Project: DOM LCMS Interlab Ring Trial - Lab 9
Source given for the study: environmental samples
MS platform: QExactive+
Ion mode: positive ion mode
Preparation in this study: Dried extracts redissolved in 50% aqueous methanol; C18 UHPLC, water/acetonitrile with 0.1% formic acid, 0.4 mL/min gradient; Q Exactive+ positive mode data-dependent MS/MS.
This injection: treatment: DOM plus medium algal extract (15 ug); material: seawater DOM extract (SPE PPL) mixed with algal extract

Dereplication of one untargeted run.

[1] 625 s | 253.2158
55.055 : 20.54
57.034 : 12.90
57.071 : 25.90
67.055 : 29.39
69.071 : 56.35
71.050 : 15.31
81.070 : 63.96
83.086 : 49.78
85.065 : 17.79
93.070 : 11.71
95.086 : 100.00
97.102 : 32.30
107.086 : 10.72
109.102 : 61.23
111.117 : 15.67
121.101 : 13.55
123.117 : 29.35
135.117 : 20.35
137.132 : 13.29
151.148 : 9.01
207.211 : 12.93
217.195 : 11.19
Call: The ion is C16H29O2+. Class: Fatty Acyls.
Annotated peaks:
- 55.055 C4H7+
- 57.034 C3H5O+
- 57.071 C4H9+
- 67.055 C5H7+
- 69.071 C5H9+
- 71.050 C4H7O+
- 81.070 C6H9+
- 83.086 C6H11+
- 85.065 C5H9O+
- 93.070 C7H9+
- 95.086 C7H11+
- 97.102 C7H13+
- 107.086 C8H11+
- 109.102 C8H13+
- 111.117 C8H15+
- 121.101 C9H13+
- 123.117 C9H15+
- 135.117 C10H15+
- 137.132 C10H17+
- 151.148 C11H19+
- 207.211 C15H27+ (loss of CH2O2)
- 217.195 C16H25+ (loss of 2 H2O)

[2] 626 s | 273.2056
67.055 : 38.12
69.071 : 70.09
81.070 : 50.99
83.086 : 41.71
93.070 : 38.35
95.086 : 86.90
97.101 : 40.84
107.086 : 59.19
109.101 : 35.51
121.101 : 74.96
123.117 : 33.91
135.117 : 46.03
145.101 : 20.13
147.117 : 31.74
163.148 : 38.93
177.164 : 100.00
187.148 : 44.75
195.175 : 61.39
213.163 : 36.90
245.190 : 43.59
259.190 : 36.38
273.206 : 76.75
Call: The ion is C15H29O4+. Class: Fatty Acyls.
Annotated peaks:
- 67.055 C5H7+
- 69.071 C5H9+
- 81.070 C6H9+
- 83.086 C6H11+
- 93.070 C7H9+
- 95.086 C7H11+
- 97.101 C7H13+
- 107.086 C8H11+
- 109.101 C8H13+
- 121.101 C9H13+
- 123.117 C9H15+
- 135.117 C10H15+
- 145.101 C11H13+
- 147.117 C11H15+
- 163.148 C12H19+
- 177.164 C13H21+ (loss of C2H8O4)
- 187.148 C14H19+ (loss of CH10O4)
- 195.175 C13H23O+ (loss of C2H6O3)
- 273.206 C15H29O4+ precursor

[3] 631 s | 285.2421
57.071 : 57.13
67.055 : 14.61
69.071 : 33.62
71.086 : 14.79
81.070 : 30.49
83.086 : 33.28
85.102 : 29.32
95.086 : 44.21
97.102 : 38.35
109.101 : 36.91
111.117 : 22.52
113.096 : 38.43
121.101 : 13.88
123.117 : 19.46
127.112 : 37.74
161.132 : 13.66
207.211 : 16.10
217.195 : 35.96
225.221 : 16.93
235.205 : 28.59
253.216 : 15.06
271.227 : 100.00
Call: Ion C17H33O3+, likely [M+H]+ of C17H32O3; structure open.
Chance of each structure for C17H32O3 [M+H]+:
- methyl 12-oxohexadecanoate, CCCCC(=O)CCCCCCCCCCC(=O)OC, p=0.10
- methyl 11-oxohexadecanoate, CCCCCC(=O)CCCCCCCCCC(=O)OC, p=0.03
- other, p=0.87
Annotated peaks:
- 57.071 C4H9+
- 67.055 C5H7+
- 69.071 C5H9+
- 71.086 C5H11+
- 81.070 C6H9+
- 83.086 C6H11+
- 85.102 C6H13+
- 95.086 C7H11+
- 97.102 C7H13+
- 109.101 C8H13+
- 111.117 C8H15+
- 113.096 C7H13O+
- 121.101 C9H13+
- 123.117 C9H15+
- 127.112 C8H15O+
- 207.211 C15H27+ (loss of C2H6O3)
- 217.195 C16H25+ (loss of CH8O3)
- 225.221 C15H29O+ (loss of C2H4O2)
- 235.205 C16H27O+ (loss of CH6O2)
- 253.216 C16H29O2+ (loss of CH4O)
- 271.227 C16H31O3+ (loss of CH2)

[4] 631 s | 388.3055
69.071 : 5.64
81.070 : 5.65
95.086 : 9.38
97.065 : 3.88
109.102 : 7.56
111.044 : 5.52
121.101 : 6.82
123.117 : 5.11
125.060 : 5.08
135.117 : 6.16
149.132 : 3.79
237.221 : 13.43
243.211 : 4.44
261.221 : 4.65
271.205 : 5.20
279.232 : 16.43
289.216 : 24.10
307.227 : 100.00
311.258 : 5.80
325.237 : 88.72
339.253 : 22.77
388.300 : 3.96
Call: Ion C21H42NO5+, likely [M+NH4]+ of C21H38O5; structure open.
Annotated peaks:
- 69.071 C5H9+
- 81.070 C6H9+
- 95.086 C7H11+
- 109.102 C8H13+
- 111.044 C6H7O2+
- 121.101 C9H13+
- 123.117 C9H15+
- 125.060 C7H9O2+
- 135.117 C10H15+
- 237.221 C16H29O+
- 243.211 C18H27+
- 261.221 C18H29O+
- 271.205 C19H27O+
- 279.232 C18H31O2+
- 289.216 C19H29O2+ (loss of C2H13NO3)
- 307.227 C19H31O3+ (loss of C2H11NO2)
- 311.258 C19H35O3+ (loss of C2H7NO2)
- 325.237 C19H33O4+ (loss of C2H9NO)
- 339.253 C20H35O4+ (loss of CH7NO)

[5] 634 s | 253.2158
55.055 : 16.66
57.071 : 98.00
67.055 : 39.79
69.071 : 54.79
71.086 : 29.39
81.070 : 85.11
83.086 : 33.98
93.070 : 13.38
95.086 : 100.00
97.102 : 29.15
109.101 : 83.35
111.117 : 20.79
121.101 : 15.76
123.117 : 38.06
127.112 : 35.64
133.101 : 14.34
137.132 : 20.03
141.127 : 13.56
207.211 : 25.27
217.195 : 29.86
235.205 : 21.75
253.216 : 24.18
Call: The ion is C16H29O2+. Class: Fatty Acyls. Possibly an in-source product of 3.
Annotated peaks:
- 55.055 C4H7+
- 57.071 C4H9+
- 67.055 C5H7+
- 69.071 C5H9+
- 71.086 C5H11+
- 81.070 C6H9+
- 83.086 C6H11+
- 93.070 C7H9+
- 95.086 C7H11+
- 97.102 C7H13+
- 109.101 C8H13+
- 111.117 C8H15+
- 121.101 C9H13+
- 123.117 C9H15+
- 127.112 C8H15O+
- 133.101 C10H13+
- 137.132 C10H17+
- 141.127 C9H17O+
- 207.211 C15H27+ (loss of CH2O2)
- 217.195 C16H25+ (loss of 2 H2O)
- 235.205 C16H27O+ (loss of H2O)
- 253.216 C16H29O2+ precursor

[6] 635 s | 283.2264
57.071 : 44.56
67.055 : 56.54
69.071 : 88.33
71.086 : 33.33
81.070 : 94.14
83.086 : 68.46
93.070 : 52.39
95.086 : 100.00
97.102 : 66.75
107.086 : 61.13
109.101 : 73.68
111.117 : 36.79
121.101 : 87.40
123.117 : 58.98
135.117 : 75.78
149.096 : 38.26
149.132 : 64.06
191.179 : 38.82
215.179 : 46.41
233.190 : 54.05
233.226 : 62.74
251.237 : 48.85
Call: The ion is C17H31O3+.
Annotated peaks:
- 57.071 C4H9+
- 67.055 C5H7+
- 69.071 C5H9+
- 71.086 C5H11+
- 81.070 C6H9+
- 83.086 C6H11+
- 93.070 C7H9+
- 95.086 C7H11+
- 97.102 C7H13+
- 107.086 C8H11+
- 109.101 C8H13+
- 111.117 C8H15+
- 121.101 C9H13+
- 123.117 C9H15+
- 135.117 C10H15+
- 149.096 C10H13O+
- 149.132 C11H17+
- 191.179 C14H23+ (loss of C3H8O3)
- 215.179 C16H23+ (loss of CH8O3)
- 233.190 C16H25O+ (loss of CH6O2)

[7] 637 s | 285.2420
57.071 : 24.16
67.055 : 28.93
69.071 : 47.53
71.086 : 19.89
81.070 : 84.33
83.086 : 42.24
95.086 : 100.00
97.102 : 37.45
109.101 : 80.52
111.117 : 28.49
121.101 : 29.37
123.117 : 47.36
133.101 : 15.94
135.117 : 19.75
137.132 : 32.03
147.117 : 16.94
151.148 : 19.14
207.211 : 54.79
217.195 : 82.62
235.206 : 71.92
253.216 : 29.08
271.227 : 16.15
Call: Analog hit: Methyl 12-hydroxyoctadecanoate | CCCCCCC(O)CCCCCCCCCCC(=O)OC | [M+H]+ | delta -30.0470 | -C2H6. Formula C17H32O3, [M+H]+. The link is tentative.
Annotated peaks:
- 57.071 C4H9+
- 67.055 C5H7+
- 69.071 C5H9+
- 71.086 C5H11+
- 81.070 C6H9+
- 83.086 C6H11+
- 95.086 C7H11+
- 97.102 C7H13+
- 109.101 C8H13+
- 111.117 C8H15+
- 121.101 C9H13+
- 123.117 C9H15+
- 133.101 C10H13+
- 135.117 C10H15+
- 137.132 C10H17+
- 147.117 C11H15+
- 151.148 C11H19+
- 217.195 C16H25+ (loss of CH8O3)
- 235.206 C16H27O+ (loss of CH6O2)

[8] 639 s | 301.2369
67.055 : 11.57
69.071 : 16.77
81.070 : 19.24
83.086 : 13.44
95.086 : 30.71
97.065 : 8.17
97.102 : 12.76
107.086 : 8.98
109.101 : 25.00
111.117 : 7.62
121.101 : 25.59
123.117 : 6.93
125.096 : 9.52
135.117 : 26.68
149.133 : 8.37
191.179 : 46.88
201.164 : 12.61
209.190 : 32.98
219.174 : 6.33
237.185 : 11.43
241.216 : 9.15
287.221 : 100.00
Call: Ion C17H33O4+, likely [M+H]+ of C17H32O4; structure open. Class: Fatty Acyls.
Chance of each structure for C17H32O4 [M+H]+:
- Dimethyl Pentadecanedioate, COC(=O)CCCCCCCCCCCCCC(=O)OC, p=0.15
- other, p=0.85
Annotated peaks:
- 67.055 C5H7+
- 69.071 C5H9+
- 81.070 C6H9+
- 83.086 C6H11+
- 95.086 C7H11+
- 97.065 C6H9O+
- 97.102 C7H13+
- 107.086 C8H11+
- 109.101 C8H13+
- 111.117 C8H15+
- 121.101 C9H13+
- 123.117 C9H15+
- 125.096 C8H13O+
- 135.117 C10H15+
- 149.133 C11H17+
- 191.179 C14H23+
- 201.164 C15H21+
- 209.190 C14H25O+ (loss of C3H8O3)
- 219.174 C15H23O+ (loss of C2H10O3)
- 237.185 C15H25O2+ (loss of C2H8O2)
- 287.221 C16H31O4+ (loss of CH2)

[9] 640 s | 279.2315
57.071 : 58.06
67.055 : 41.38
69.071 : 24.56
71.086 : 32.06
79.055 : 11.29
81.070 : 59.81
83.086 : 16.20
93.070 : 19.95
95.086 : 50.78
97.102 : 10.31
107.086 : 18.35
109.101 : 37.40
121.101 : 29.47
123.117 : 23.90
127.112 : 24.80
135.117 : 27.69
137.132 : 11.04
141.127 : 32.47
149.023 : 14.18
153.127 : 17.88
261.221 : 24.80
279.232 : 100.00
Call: The ion is C18H31O2+.
Annotated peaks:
- 57.071 C4H9+
- 67.055 C5H7+
- 69.071 C5H9+
- 71.086 C5H11+
- 79.055 C6H7+
- 81.070 C6H9+
- 83.086 C6H11+
- 93.070 C7H9+
- 95.086 C7H11+
- 97.102 C7H13+
- 107.086 C8H11+
- 109.101 C8H13+
- 121.101 C9H13+
- 123.117 C9H15+
- 127.112 C8H15O+
- 135.117 C10H15+
- 137.132 C10H17+
- 141.127 C9H17O+
- 153.127 C10H17O+
- 261.221 C18H29O+ (loss of H2O)
- 279.232 C18H31O2+ precursor

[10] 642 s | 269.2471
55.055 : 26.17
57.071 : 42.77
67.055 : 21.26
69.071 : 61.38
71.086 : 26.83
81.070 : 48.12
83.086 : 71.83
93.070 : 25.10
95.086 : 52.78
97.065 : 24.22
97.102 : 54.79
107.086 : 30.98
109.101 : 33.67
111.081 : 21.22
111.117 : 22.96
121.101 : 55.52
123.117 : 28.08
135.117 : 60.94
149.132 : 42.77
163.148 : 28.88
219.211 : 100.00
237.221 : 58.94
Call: The ion is C17H33O2+. Class: Fatty Acyls.
Chance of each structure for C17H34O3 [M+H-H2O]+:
- methyl 7-hydroxyhexadecanoate, CCCCCCCCCC(O)CCCCCC(=O)OC, p=0.07
- methyl 10-hydroxyhexadecanoate, CCCCCCC(O)CCCCCCCCC(=O)OC, p=0.07
- methyl 8-hydroxyhexadecanoate, CCCCCCCCC(O)CCCCCCC(=O)OC, p=0.06
- methyl 6-hydroxyhexadecanoate, CCCCCCCCCCC(O)CCCCC(=O)OC, p=0.05
- methyl 9-hydroxyhexadecanoate, CCCCCCCC(O)CCCCCCCC(=O)OC, p=0.03
- other, p=0.72
Annotated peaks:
- 55.055 C4H7+
- 57.071 C4H9+
- 67.055 C5H7+
- 69.071 C5H9+
- 71.086 C5H11+
- 81.070 C6H9+
- 83.086 C6H11+
- 93.070 C7H9+
- 95.086 C7H11+
- 97.065 C6H9O+
- 97.102 C7H13+
- 107.086 C8H11+
- 109.101 C8H13+
- 111.081 C7H11O+
- 111.117 C8H15+
- 121.101 C9H13+
- 123.117 C9H15+
- 135.117 C10H15+
- 219.211 C16H27+ (loss of CH6O2)
- 237.221 C16H29O+ (loss of CH4O)

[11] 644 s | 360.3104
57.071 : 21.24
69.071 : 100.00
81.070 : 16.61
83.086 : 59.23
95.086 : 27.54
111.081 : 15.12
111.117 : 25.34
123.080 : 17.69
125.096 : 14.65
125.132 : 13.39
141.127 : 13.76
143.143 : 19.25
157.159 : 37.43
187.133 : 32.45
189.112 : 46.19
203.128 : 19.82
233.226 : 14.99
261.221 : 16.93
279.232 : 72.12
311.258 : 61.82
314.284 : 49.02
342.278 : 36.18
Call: Ion C20H42NO4+, likely [M+NH4]+ of C20H38O4; structure open.
Annotated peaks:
- 57.071 C4H9+
- 69.071 C5H9+
- 81.070 C6H9+
- 83.086 C6H11+
- 95.086 C7H11+
- 111.081 C7H11O+
- 111.117 C8H15+
- 123.080 C8H11O+
- 125.096 C8H13O+
- 125.132 C9H17+
- 141.127 C9H17O+
- 143.143 C9H19O+
- 157.159 C10H21O+
- 187.133 C10H19O3+
- 189.112 C9H17O4+
- 203.128 C10H19O4+
- 233.226 C17H29+
- 261.221 C18H29O+ (loss of C2H13NO3)
- 279.232 C18H31O2+ (loss of C2H11NO2)

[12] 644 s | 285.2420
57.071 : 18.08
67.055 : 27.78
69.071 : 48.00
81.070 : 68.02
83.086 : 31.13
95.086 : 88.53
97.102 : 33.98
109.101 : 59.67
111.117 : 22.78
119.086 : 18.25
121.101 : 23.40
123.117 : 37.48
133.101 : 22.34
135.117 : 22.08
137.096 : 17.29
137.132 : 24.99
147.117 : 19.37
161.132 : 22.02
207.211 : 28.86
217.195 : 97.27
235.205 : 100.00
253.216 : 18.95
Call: The ion is C17H33O3+.
Annotated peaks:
- 57.071 C4H9+
- 67.055 C5H7+
- 69.071 C5H9+
- 81.070 C6H9+
- 83.086 C6H11+
- 95.086 C7H11+
- 97.102 C7H13+
- 109.101 C8H13+
- 111.117 C8H15+
- 119.086 C9H11+
- 121.101 C9H13+
- 123.117 C9H15+
- 133.101 C10H13+
- 135.117 C10H15+
- 137.096 C9H13O+
- 137.132 C10H17+
- 147.117 C11H15+
- 207.211 C15H27+ (loss of C2H6O3)
- 217.195 C16H25+ (loss of CH8O3)
- 235.205 C16H27O+ (loss of CH6O2)
- 253.216 C16H29O2+ (loss of CH4O)

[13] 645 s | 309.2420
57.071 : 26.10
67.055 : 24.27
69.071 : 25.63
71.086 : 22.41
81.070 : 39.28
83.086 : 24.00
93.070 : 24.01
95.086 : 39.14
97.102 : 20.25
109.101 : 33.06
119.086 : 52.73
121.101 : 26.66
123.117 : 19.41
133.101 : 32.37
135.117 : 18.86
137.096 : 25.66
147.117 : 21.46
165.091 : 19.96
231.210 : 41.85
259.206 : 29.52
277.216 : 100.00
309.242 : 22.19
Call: The ion is C19H33O3+. Class: Fatty Acyls.
Annotated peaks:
- 57.071 C4H9+
- 67.055 C5H7+
- 69.071 C5H9+
- 71.086 C5H11+
- 81.070 C6H9+
- 83.086 C6H11+
- 93.070 C7H9+
- 95.086 C7H11+
- 97.102 C7H13+
- 109.101 C8H13+
- 119.086 C9H11+
- 121.101 C9H13+
- 123.117 C9H15+
- 133.101 C10H13+
- 135.117 C10H15+
- 137.096 C9H13O+
- 147.117 C11H15+
- 165.091 C10H13O2+
- 231.210 C17H27+ (loss of C2H6O3)
- 259.206 C18H27O+ (loss of CH6O2)
- 277.216 C18H29O2+ (loss of CH4O)
- 309.242 C19H33O3+ precursor

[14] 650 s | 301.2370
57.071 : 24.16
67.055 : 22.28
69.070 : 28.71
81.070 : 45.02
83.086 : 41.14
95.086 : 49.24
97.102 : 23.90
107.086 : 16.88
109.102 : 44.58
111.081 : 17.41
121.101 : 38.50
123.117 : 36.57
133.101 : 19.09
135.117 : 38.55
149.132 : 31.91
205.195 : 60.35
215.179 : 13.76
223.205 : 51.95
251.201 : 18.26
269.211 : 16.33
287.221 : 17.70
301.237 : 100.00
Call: Ion C17H33O4+, likely [M+H]+ of C17H32O4; structure open.
Annotated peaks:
- 57.071 C4H9+
- 67.055 C5H7+
- 69.070 C5H9+
- 81.070 C6H9+
- 83.086 C6H11+
- 95.086 C7H11+
- 97.102 C7H13+
- 107.086 C8H11+
- 109.102 C8H13+
- 111.081 C7H11O+
- 121.101 C9H13+
- 123.117 C9H15+
- 133.101 C10H13+
- 135.117 C10H15+
- 149.132 C11H17+
- 205.195 C15H25+ (loss of C2H8O4)
- 215.179 C16H23+ (loss of CH10O4)
- 223.205 C15H27O+ (loss of C2H6O3)
- 251.201 C16H27O2+ (loss of CH6O2)
- 269.211 C16H29O3+ (loss of CH4O)
- 301.237 C17H33O4+ precursor

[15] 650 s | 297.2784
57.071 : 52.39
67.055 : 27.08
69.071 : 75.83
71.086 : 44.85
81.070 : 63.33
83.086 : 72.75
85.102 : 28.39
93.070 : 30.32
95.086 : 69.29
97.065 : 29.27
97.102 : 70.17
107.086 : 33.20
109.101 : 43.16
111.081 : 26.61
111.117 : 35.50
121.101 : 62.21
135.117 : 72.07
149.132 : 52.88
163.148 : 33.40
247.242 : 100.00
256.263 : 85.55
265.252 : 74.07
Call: The ion is C19H37O2+. Class: Fatty Acyls.
Annotated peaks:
- 57.071 C4H9+
- 67.055 C5H7+
- 69.071 C5H9+
- 71.086 C5H11+
- 81.070 C6H9+
- 83.086 C6H11+
- 85.102 C6H13+
- 93.070 C7H9+
- 95.086 C7H11+
- 97.065 C6H9O+
- 97.102 C7H13+
- 107.086 C8H11+
- 109.101 C8H13+
- 111.081 C7H11O+
- 111.117 C8H15+
- 121.101 C9H13+
- 135.117 C10H15+
- 149.132 C11H17+
- 163.148 C12H19+
- 247.242 C18H31+ (loss of CH6O2)
- 265.252 C18H33O+ (loss of CH4O)

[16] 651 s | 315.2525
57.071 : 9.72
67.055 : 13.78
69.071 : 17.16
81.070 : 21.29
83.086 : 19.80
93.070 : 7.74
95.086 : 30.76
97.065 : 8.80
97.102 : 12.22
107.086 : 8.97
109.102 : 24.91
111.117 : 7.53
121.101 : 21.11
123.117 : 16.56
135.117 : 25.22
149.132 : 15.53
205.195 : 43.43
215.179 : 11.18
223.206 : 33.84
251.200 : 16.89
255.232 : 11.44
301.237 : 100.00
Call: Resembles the [M+H]+ spectrum of MG 18:1 (m/z 357.2999); the precursor differs by -C3H6. Formula C18H34O4, [M+H]+. The formula is firmer than the structure.
Annotated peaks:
- 57.071 C4H9+
- 67.055 C5H7+
- 69.071 C5H9+
- 81.070 C6H9+
- 83.086 C6H11+
- 93.070 C7H9+
- 95.086 C7H11+
- 97.065 C6H9O+
- 97.102 C7H13+
- 107.086 C8H11+
- 109.102 C8H13+
- 111.117 C8H15+
- 121.101 C9H13+
- 123.117 C9H15+
- 135.117 C10H15+
- 149.132 C11H17+
- 205.195 C15H25+
- 223.206 C15H27O+ (loss of C3H8O3)

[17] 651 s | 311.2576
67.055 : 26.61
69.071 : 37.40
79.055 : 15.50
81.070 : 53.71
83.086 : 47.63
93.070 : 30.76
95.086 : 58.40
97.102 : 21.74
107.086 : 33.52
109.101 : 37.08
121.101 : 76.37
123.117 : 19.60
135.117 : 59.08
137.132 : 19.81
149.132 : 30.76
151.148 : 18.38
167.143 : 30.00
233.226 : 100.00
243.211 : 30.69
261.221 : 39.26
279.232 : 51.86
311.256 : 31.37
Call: The ion is C19H35O3+.
Annotated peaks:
- 67.055 C5H7+
- 69.071 C5H9+
- 79.055 C6H7+
- 81.070 C6H9+
- 83.086 C6H11+
- 93.070 C7H9+
- 95.086 C7H11+
- 97.102 C7H13+
- 107.086 C8H11+
- 109.101 C8H13+
- 121.101 C9H13+
- 123.117 C9H15+
- 135.117 C10H15+
- 137.132 C10H17+
- 149.132 C11H17+
- 151.148 C11H19+
- 167.143 C11H19O+
- 233.226 C17H29+ (loss of C2H6O3)
- 243.211 C18H27+ (loss of CH8O3)
- 261.221 C18H29O+ (loss of CH6O2)
- 279.232 C18H31O2+ (loss of CH4O)
- 311.256 C19H35O3+ precursor

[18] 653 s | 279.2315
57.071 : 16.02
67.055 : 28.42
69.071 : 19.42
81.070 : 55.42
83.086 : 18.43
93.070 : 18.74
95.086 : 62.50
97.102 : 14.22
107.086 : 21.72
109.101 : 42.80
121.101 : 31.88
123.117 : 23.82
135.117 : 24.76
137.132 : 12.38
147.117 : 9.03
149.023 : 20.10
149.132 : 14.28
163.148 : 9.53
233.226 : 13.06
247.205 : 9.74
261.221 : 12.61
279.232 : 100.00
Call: The ion is C18H31O2+. Class: Fatty Acyls.
Annotated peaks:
- 57.071 C4H9+
- 67.055 C5H7+
- 69.071 C5H9+
- 81.070 C6H9+
- 83.086 C6H11+
- 93.070 C7H9+
- 95.086 C7H11+
- 97.102 C7H13+
- 107.086 C8H11+
- 109.101 C8H13+
- 121.101 C9H13+
- 123.117 C9H15+
- 135.117 C10H15+
- 137.132 C10H17+
- 147.117 C11H15+
- 149.132 C11H17+
- 163.148 C12H19+
- 233.226 C17H29+ (loss of CH2O2)
- 261.221 C18H29O+ (loss of H2O)
- 279.232 C18H31O2+ precursor

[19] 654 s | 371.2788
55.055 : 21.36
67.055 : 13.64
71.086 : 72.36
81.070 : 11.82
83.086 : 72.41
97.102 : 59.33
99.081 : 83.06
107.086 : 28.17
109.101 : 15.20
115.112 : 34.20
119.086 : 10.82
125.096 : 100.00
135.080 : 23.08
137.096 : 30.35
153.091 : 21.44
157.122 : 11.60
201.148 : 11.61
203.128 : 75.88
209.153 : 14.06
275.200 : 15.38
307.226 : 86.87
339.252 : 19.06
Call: Ion C21H39O5+, likely [M+H]+ of C21H38O5; structure open. Class: Fatty Acyls.
Annotated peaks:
- 55.055 C4H7+
- 67.055 C5H7+
- 71.086 C5H11+
- 81.070 C6H9+
- 83.086 C6H11+
- 97.102 C7H13+
- 99.081 C6H11O+
- 107.086 C8H11+
- 109.101 C8H13+
- 115.112 C7H15O+
- 119.086 C9H11+
- 125.096 C8H13O+
- 135.080 C9H11O+
- 137.096 C9H13O+
- 153.091 C9H13O2+
- 157.122 C9H17O2+
- 201.148 C11H21O3+
- 203.128 C10H19O4+
- 209.153 C13H21O2+
- 275.200 C18H27O2+ (loss of C3H12O3)

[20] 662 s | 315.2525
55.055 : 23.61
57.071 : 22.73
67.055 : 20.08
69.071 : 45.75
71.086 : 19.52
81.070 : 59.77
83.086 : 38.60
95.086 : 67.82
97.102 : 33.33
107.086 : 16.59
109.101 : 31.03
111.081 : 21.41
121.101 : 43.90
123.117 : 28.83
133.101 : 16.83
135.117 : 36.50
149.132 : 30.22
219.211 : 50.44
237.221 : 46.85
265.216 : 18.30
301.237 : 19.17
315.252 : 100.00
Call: Ion C18H35O4+, likely [M+H]+ of C18H34O4; structure open.
Annotated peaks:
- 55.055 C4H7+
- 57.071 C4H9+
- 67.055 C5H7+
- 69.071 C5H9+
- 71.086 C5H11+
- 81.070 C6H9+
- 83.086 C6H11+
- 95.086 C7H11+
- 97.102 C7H13+
- 107.086 C8H11+
- 109.101 C8H13+
- 111.081 C7H11O+
- 121.101 C9H13+
- 123.117 C9H15+
- 133.101 C10H13+
- 135.117 C10H15+
- 149.132 C11H17+
- 219.211 C16H27+ (loss of C2H8O4)
- 237.221 C16H29O+ (loss of C2H6O3)
- 265.216 C17H29O2+ (loss of CH6O2)
- 301.237 C17H33O4+ (loss of CH2)
- 315.252 C18H35O4+ precursor

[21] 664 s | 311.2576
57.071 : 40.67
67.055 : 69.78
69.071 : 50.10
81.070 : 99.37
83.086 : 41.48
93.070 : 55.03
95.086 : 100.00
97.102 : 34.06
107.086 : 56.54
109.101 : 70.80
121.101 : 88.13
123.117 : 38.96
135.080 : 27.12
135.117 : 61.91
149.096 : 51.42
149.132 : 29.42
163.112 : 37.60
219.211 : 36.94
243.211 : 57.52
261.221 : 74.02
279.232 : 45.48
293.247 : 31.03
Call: The ion is C19H35O3+.
Annotated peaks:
- 57.071 C4H9+
- 67.055 C5H7+
- 69.071 C5H9+
- 81.070 C6H9+
- 83.086 C6H11+
- 93.070 C7H9+
- 95.086 C7H11+
- 97.102 C7H13+
- 107.086 C8H11+
- 109.101 C8H13+
- 121.101 C9H13+
- 123.117 C9H15+
- 135.080 C9H11O+
- 135.117 C10H15+
- 149.096 C10H13O+
- 149.132 C11H17+
- 163.112 C11H15O+
- 219.211 C16H27+ (loss of C3H8O3)
- 243.211 C18H27+ (loss of CH8O3)
- 261.221 C18H29O+ (loss of CH6O2)
- 279.232 C18H31O2+ (loss of CH4O)

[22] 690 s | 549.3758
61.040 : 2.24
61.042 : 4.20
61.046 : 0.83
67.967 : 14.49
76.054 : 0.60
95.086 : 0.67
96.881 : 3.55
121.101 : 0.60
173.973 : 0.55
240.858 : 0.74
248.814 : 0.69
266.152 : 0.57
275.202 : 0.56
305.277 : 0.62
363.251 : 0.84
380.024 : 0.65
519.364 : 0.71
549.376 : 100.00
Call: Unknown.

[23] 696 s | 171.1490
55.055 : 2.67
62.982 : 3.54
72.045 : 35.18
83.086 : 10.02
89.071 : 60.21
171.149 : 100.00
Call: Ion C9H19N2O+, likely [M+H]+ of C9H18N2O; structure open.
Chance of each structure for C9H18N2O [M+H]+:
- 3-Cyclohexyl-1,1-dimethylurea, CN(C)C(=O)NC1CCCCC1, p=0.28
- other, p=0.72
Annotated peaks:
- 55.055 C4H7+
- 72.045 C3H6NO+ (loss of C6H13N)
- 83.086 C6H11+ (loss of C3H8N2O)
- 89.071 C3H9N2O+ (loss of C6H10)
- 171.149 C9H19N2O+ precursor

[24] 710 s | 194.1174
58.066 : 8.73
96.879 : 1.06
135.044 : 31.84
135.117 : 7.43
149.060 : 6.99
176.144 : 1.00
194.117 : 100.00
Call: The ion is C11H16NO2+.
Chance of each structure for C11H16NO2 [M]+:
- (4-carboxyphenyl)methyl-trimethylazanium, C[N+](C)(C)Cc1ccc(C(=O)O)cc1, p=0.30
- other, p=0.70
Annotated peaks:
- 58.066 C3H8N+
- 135.044 C8H7O2+ (loss of C3H9N)
- 135.117 C10H15+ (loss of CHNO2)
- 149.060 C9H9O2+ (loss of C2H7N)
- 194.117 C11H16NO2+ precursor

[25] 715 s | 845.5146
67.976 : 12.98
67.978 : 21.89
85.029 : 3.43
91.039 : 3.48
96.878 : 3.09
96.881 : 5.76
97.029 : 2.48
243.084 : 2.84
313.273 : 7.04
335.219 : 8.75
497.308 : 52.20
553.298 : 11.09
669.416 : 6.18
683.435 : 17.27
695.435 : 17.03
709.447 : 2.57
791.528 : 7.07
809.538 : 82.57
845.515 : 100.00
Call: Not annotated.
